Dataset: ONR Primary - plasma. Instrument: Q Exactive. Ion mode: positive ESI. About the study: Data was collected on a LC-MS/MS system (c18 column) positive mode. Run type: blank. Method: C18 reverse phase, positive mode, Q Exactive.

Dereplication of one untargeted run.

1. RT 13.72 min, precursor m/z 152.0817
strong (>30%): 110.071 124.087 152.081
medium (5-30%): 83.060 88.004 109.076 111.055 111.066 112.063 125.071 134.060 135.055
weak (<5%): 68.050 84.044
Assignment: Ion formula C7H10N3O+; adduct and structure open.
Assigned peaks: 68.050 = C4H6N+ (loss of C3H4N2O); 83.060 = C4H7N2+ (loss of C3H3NO); 84.044 = C4H6NO+ (loss of C3H4N2); 109.076 = C6H9N2+ (loss of HNCO); 110.071 = C5H8N3+ (loss of C2H2O); 111.055 = C5H7N2O+ (loss of C2H3N); 124.087 = C6H10N3+ (loss of CO); 125.071 = C6H9N2O+ (loss of HCN); 135.055 = C7H7N2O+ (loss of NH3); 152.081 = precursor

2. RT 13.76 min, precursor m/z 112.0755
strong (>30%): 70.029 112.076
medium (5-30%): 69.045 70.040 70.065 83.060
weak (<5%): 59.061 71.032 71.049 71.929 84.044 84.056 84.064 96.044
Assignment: Ion C6H10NO+, likely [M+H]+ of C6H9NO; structure open.
Possible structures for C6H9NO [M+H]+ (probability): N-Vinyl-2-pyrrolidone, C=CN1CCCC1=O, p=0.08; 2-methyl-3,5-dihydro-2H-pyridin-4-one, CC1CC(=O)CC=N1, p=0.05; Cc1nc(C)c(C)o1, p=0.04; 4-[(E)-prop-1-enyl]azetidin-2-one, CC=CC1CC(=O)N1, p=0.03; not listed, p=0.80
Assigned peaks: 70.029 = C3H4NO+ (loss of C3H6); 70.065 = C4H8N+ (loss of C2H2O); 71.049 = C4H7O+ (loss of C2H3N); 84.044 = C4H6NO+ (loss of C2H4); 96.044 = C5H6NO+ (loss of CH4); 112.076 = precursor

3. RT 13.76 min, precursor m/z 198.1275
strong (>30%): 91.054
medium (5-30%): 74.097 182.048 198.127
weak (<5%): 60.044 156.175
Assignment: Ion formula C14H16N+; adduct and structure open.
Assigned peaks: 91.054 = C7H7+; 198.127 = precursor

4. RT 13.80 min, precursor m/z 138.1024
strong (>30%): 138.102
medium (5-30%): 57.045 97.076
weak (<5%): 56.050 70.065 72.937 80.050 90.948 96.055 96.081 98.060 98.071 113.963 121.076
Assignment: Ion formula C7H12N3+; adduct and structure open.
Assigned peaks: 56.050 = C3H6N+ (loss of C4H6N2); 57.045 = C2H5N2+ (loss of C5H7N); 70.065 = C4H8N+ (loss of C3H4N2); 80.050 = C5H6N+ (loss of C2H6N2); 96.055 = C4H6N3+ (loss of C3H6); 96.081 = C6H10N+ (loss of CH2N2); 97.076 = C5H9N2+ (loss of C2H3N); 98.071 = C4H8N3+ (loss of C3H4); 121.076 = C7H9N2+ (loss of NH3); 138.102 = precursor

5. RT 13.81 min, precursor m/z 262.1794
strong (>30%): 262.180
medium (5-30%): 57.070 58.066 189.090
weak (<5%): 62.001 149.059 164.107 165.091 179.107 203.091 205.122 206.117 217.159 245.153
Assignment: Ion formula C16H24NO2+; adduct and structure open.
Assigned peaks: 57.070 = C4H9+; 58.066 = C3H8N+; 149.059 = C9H9O2+; 164.107 = C10H14NO+ (loss of C6H10O); 165.091 = C10H13O2+ (loss of C6H11N); 179.107 = C11H15O2+ (loss of C5H9N); 189.090 = C12H13O2+ (loss of C4H11N); 206.117 = C12H16NO2+ (loss of C4H8); 217.159 = C15H21O+ (loss of CH3NO); 245.153 = C16H21O2+ (loss of NH3); 262.180 = precursor

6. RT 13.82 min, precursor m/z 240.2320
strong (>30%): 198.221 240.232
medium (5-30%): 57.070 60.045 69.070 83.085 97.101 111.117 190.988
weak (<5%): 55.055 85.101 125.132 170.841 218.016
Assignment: Ion formula C15H30NO+; adduct and structure open.
Assigned peaks: 55.055 = C4H7+; 57.070 = C4H9+; 60.045 = C2H6NO+; 69.070 = C5H9+; 83.085 = C6H11+; 85.101 = C6H13+; 97.101 = C7H13+; 111.117 = C8H15+; 125.132 = C9H17+; 198.221 = C13H28N+ (loss of C2H2O); 240.232 = precursor

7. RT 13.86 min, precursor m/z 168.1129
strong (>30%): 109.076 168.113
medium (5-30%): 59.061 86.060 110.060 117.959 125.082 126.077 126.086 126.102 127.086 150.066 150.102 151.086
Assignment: Ion formula C8H14N3O+; adduct and structure open.
Assigned peaks: 59.061 = C2H7N2+; 86.060 = C4H8NO+ (loss of C4H6N2); 109.076 = C6H9N2+ (loss of C2H5NO); 110.060 = C6H8NO+ (loss of C2H6N2); 126.102 = C6H12N3+ (loss of C2H2O); 127.086 = C6H11N2O+ (loss of C2H3N); 150.102 = C8H12N3+ (loss of H2O); 151.086 = C8H11N2O+ (loss of NH3); 168.113 = precursor

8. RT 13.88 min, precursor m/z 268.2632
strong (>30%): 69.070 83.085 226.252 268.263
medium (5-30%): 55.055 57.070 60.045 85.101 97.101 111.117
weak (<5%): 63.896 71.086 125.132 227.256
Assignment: Best ion formula, uncertain: C17H34NO+.
Assigned peaks: 55.055 = C4H7+; 57.070 = C4H9+; 60.045 = C2H6NO+; 69.070 = C5H9+; 71.086 = C5H11+; 83.085 = C6H11+; 85.101 = C6H13+; 97.101 = C7H13+; 111.117 = C8H15+; 125.132 = C9H17+; 226.252 = C15H32N+ (loss of C2H2O); 268.263 = precursor

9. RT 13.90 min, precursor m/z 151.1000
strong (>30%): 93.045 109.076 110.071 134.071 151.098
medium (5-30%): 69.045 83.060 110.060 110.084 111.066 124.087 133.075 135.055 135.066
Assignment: Ion formula C7H11N4+; adduct and structure open.
Assigned peaks: 69.045 = C3H5N2+ (loss of C4H6N2); 83.060 = C4H7N2+ (loss of C3H4N2); 93.045 = C5H5N2+ (loss of C2H6N2); 109.076 = C6H9N2+ (loss of CH2N2); 110.071 = C5H8N3+ (loss of C2H3N); 111.066 = C4H7N4+ (loss of C3H4); 124.087 = C6H10N3+ (loss of HCN); 134.071 = C7H8N3+ (loss of NH3); 135.066 = C6H7N4+ (loss of CH4); 151.098 = precursor
